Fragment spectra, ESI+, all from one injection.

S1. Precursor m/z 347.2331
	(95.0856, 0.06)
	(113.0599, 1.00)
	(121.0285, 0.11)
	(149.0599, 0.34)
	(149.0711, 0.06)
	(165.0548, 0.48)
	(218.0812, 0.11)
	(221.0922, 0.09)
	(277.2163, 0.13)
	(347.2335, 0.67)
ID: The ion is C20H31N2O3+. RT 4.4 min.
Peak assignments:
95.0856: C7H11+
113.0599: C6H9O2+
121.0285: C7H5O2+
149.0599: C9H9O2+
149.0711: C8H9N2O+
165.0548: C9H9O3+
218.0812: C12H12NO3+
221.0922: C11H13N2O3+
277.2163: C18H29O2+ loss of C2H2N2O
347.2335: C20H31N2O3+ (precursor)

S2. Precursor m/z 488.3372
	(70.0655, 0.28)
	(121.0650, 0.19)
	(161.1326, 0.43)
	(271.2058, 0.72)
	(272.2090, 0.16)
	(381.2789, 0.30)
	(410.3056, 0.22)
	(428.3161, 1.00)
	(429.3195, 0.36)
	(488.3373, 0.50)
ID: The ion is C29H46NO5+. Likely class: Steroids and steroid derivatives. RT 4.0 min.
Peak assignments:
70.0655: C4H8N+
121.0650: C8H9O+
161.1326: C12H17+
271.2058: C19H27O+
381.2789: C26H37O2+
410.3056: C27H40NO2+ loss of C2H6O3
428.3161: C27H42NO3+ loss of C2H4O2
488.3373: C29H46NO5+ (precursor)

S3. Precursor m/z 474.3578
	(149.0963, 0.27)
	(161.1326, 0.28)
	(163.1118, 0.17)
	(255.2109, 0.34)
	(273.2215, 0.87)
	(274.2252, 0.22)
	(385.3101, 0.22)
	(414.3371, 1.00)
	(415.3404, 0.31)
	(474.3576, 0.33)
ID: The ion is C29H48NO4+. Likely class: Steroids and steroid derivatives. RT 4.1 min.
Peak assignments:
149.0963: C10H13O+
161.1326: C12H17+
163.1118: C11H15O+
255.2109: C19H27+
273.2215: C19H29O+
385.3101: C26H41O2+ loss of C3H7NO2
414.3371: C27H44NO2+ loss of C2H4O2
474.3576: C29H48NO4+ (precursor)

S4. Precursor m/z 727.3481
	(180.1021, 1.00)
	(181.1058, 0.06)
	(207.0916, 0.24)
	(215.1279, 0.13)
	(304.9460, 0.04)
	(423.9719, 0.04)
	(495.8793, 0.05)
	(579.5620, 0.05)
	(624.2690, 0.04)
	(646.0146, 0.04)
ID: No confident match or formula. RT 4.4 min.

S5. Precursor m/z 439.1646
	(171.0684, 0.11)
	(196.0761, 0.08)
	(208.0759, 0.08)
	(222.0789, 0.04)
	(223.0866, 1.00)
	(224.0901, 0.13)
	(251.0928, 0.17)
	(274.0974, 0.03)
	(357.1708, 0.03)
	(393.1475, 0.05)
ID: C22H24ClN6O2+; most likely C22H23ClN6O2 as [M+H]+. No structure assigned. RT 3.6 min.
Peak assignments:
171.0684: C8H12ClN2+
196.0761: C13H10NO+
208.0759: C14H10NO+
223.0866: C14H11N2O+
251.0928: C14H11N4O+

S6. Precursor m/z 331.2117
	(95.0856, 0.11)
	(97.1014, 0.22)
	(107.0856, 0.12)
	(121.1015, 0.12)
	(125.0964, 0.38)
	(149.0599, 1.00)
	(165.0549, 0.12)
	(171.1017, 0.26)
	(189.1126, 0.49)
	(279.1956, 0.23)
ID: Ion formula probably C17H31O6+. RT 4.4 min.
Peak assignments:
95.0856: C7H11+
97.1014: C7H13+
107.0856: C8H11+
121.1015: C9H13+
125.0964: C8H13O+
149.0599: C9H9O2+
165.0549: C9H9O3+
171.1017: C9H15O3+
189.1126: C9H17O4+
Possible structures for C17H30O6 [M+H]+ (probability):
O=C(O)CCCCCCCOC(=O)CCCCCCCC(=O)O (in silico): 10%
none of these: 90%

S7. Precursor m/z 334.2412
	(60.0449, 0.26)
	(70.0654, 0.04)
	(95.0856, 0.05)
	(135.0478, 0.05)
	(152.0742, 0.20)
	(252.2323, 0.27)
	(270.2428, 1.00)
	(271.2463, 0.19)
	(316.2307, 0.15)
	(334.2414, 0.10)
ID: C17H36NO3S+; most likely C17H35NO3S as [M+H]+. No structure assigned. RT 4.5 min.
Peak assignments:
60.0449: C2H6NO+
70.0654: C4H8N+
95.0856: C7H11+
135.0478: C5H11O2S+
152.0742: C5H14NO2S+
252.2323: C16H30NO+ loss of CH6O2S
270.2428: C16H32NO2+ loss of CH4OS
316.2307: C17H34NO2S+ loss of H2O
334.2414: C17H36NO3S+ (precursor)
Possible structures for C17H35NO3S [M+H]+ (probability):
CCCCCCCCCCCC(=O)NC(CO)CCS(C)=O (in silico): 19%
none of these: 81%

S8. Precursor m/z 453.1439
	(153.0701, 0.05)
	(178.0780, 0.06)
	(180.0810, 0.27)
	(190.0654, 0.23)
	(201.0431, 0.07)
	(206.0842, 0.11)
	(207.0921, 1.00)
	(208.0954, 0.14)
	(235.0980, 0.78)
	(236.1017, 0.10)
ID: The ion is C22H22ClN6O3+. RT 3.8 min.
Peak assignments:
153.0701: C12H9+
180.0810: C13H10N+
190.0654: C14H8N+
201.0431: C8H10ClN2O2+
206.0842: C14H10N2+•
207.0921: C14H11N2+
235.0980: C14H11N4+

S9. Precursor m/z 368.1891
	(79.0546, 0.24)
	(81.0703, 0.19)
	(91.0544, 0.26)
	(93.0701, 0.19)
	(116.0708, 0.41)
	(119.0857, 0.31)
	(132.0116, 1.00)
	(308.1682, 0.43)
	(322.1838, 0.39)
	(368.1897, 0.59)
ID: C19H30NO4S+; most likely C19H29NO4S as [M+H]+. No structure assigned. RT 4.1 min.
Peak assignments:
79.0546: C6H7+
81.0703: C6H9+
91.0544: C7H7+
93.0701: C7H9+
116.0708: C5H10NO2+
119.0857: C9H11+
132.0116: C4H6NO2S+
308.1682: C17H26NO2S+ loss of C2H4O2
322.1838: C18H28NO2S+ loss of CH2O2
368.1897: C19H30NO4S+ (precursor)

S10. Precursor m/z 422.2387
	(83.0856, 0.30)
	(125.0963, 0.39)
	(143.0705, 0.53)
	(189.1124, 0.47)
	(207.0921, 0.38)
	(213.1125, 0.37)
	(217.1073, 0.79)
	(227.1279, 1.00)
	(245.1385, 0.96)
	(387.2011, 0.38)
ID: The ion is C19H36NO9+. Likely class: Glycerolipids. RT 3.6 min.
Peak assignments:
83.0856: C6H11+
125.0963: C8H13O+
143.0705: C7H11O3+
189.1124: C9H17O4+
213.1125: C11H17O4+
217.1073: C10H17O5+
227.1279: C12H19O4+
245.1385: C12H21O5+
387.2011: C19H31O8+ loss of H2O + NH3

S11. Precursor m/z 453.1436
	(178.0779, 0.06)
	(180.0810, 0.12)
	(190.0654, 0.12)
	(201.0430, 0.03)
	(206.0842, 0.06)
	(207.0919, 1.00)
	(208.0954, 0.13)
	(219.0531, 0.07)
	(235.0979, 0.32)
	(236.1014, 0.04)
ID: The ion is C22H22ClN6O3+. RT 3.5 min.
Peak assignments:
180.0810: C13H10N+
190.0654: C14H8N+
207.0919: C14H11N2+
219.0531: C8H12ClN2O3+
235.0979: C14H11N4+

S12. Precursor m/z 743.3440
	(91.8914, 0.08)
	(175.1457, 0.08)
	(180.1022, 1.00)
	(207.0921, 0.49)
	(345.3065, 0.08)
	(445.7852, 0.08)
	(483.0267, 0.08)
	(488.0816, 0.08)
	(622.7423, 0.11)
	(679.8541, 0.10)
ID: Unknown. RT 4.2 min.

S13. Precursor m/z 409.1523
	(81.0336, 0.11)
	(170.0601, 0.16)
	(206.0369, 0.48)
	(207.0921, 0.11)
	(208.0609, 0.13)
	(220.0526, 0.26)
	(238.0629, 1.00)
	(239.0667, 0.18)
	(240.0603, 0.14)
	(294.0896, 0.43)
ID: amlodipine, CCOC(=O)C1=C(COCCN)NC(C)=C(C(=O)OC)C1c1ccccc1Cl; C20H25ClN2O5, [M+H]+. No standard was run. RT 3.8 min.
Peak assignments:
81.0336: C5H5O+
170.0601: C11H8NO+
206.0369: C11H9ClNO+
207.0921: C14H11N2+
208.0609: C10H10NO4+
220.0526: C12H11ClNO+
238.0629: C12H13ClNO2+
294.0896: C15H17ClNO3+
Possible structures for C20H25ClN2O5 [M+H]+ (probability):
amlodipine, CCOC(=O)C1=C(COCCN)NC(C)=C(C(=O)OC)C1c1ccccc1Cl: 95%
none of these: 5%

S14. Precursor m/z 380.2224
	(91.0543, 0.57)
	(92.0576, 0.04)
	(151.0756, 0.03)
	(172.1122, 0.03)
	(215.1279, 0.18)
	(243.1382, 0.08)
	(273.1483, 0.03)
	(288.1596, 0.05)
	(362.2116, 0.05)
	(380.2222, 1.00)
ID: The ion is C24H30NO3+. Likely class: Piperidines. RT 3.4 min.
Peak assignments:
91.0543: C7H7+
151.0756: C9H11O2+
172.1122: C12H14N+
243.1382: C16H19O2+
273.1483: C17H21O3+
288.1596: C17H22NO3+ loss of C7H8
362.2116: C24H28NO2+ loss of H2O
380.2222: C24H30NO3+ (precursor)

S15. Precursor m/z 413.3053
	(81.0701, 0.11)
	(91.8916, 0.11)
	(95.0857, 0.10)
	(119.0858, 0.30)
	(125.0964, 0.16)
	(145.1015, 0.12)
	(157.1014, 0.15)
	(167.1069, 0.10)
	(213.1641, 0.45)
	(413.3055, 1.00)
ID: The ion is C27H41O3+. RT 4.6 min.
Peak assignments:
81.0701: C6H9+
95.0857: C7H11+
119.0858: C9H11+
125.0964: C8H13O+
145.1015: C11H13+
157.1014: C12H13+
167.1069: C10H15O2+
213.1641: C16H21+
413.3055: C27H41O3+ (precursor)
Possible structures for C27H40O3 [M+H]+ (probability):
Calcipotriol, C=C1C(=CC=C2CCCC3(C)C2CCC3C(C)C=CC(O)C2CC2)CC(O)CC1O: 16%
CCCCc1ccc(C)c2c1CC(CC(CCC)C(CC)C(=O)CC(C)=O)CC2=O: 8%
CC1CCC2(OC1)OC1C=C3C4CC=C5CC(O)CCC5(C)C4CCC3(C)C1C2C: 5%
Cc1c(CCC(C)CO)oc2c1C1(C)CCC3C(CC=C4CC(O)CCC43C)C1C2: 3%
none of these: 68%

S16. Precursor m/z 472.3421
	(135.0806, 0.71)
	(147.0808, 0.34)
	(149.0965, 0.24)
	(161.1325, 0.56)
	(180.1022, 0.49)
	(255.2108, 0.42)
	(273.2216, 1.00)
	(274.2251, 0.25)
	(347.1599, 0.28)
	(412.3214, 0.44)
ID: The ion is C29H46NO4+. Likely class: Steroids and steroid derivatives. RT 3.7 min.
Peak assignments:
135.0806: C9H11O+
147.0808: C10H11O+
149.0965: C10H13O+
161.1325: C12H17+
180.1022: C10H14NO2+
255.2108: C19H27+
273.2216: C19H29O+
412.3214: C27H42NO2+ loss of C2H4O2

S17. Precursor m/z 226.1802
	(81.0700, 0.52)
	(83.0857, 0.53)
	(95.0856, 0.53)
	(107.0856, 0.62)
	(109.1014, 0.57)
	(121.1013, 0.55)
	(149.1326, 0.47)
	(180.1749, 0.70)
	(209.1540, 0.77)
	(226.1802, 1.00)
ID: The ion is C13H24NO2+. RT 3.8 min.
Peak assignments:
81.0700: C6H9+
83.0857: C6H11+
95.0856: C7H11+
107.0856: C8H11+
109.1014: C8H13+
121.1013: C9H13+
149.1326: C11H17+ loss of C2H7NO2
180.1749: C12H22N+ loss of CH2O2
209.1540: C13H21O2+ loss of NH3
226.1802: C13H24NO2+ (precursor)

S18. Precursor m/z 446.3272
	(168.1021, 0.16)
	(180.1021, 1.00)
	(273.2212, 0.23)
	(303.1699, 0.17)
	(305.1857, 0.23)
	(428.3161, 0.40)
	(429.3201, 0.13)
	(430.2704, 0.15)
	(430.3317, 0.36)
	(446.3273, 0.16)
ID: Ion formula probably C27H44NO4+. RT 3.7 min.
Peak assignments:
168.1021: C9H14NO2+
180.1021: C10H14NO2+
273.2212: C19H29O+
428.3161: C27H42NO3+ loss of H2O
446.3273: C27H44NO4+ (precursor)

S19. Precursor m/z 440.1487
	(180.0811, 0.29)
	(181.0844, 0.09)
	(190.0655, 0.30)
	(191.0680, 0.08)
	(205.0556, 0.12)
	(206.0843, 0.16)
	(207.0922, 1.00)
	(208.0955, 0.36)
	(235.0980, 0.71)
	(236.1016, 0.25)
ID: Unknown. RT 4.3 min.

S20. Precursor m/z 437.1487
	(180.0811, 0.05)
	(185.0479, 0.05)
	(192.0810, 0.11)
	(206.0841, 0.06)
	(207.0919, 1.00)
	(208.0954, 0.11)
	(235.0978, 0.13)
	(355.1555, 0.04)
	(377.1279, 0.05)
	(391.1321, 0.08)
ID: Losartan carboxylic acid, C22H21ClN6O2, [M+H]+, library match (level 2). SMILES CCCCc1nc(Cl)c(C(=O)O)n1Cc1ccc(-c2ccccc2-c2nn[nH]n2)cc1. (Benzenoids / Benzene and substituted derivatives). RT 3.5 min.
Peak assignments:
180.0811: C13H10N+
185.0479: C8H10ClN2O+
192.0810: C14H10N+
207.0919: C14H11N2+
235.0978: C14H11N4+ (*Cc1ccc(-c2ccccc2-c2nn[nH]n2)cc1)
355.1555: C22H19N4O+ loss of H3ClN2O
377.1279: C20H18ClN6+ loss of C2H4O2

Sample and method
Species: Homo sapiens
Acquired on: Q Exactive
Study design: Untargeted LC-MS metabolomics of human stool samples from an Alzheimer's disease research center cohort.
Sample metadata: material: stool
Title: U19 Stanford ADRC Samples
MassIVE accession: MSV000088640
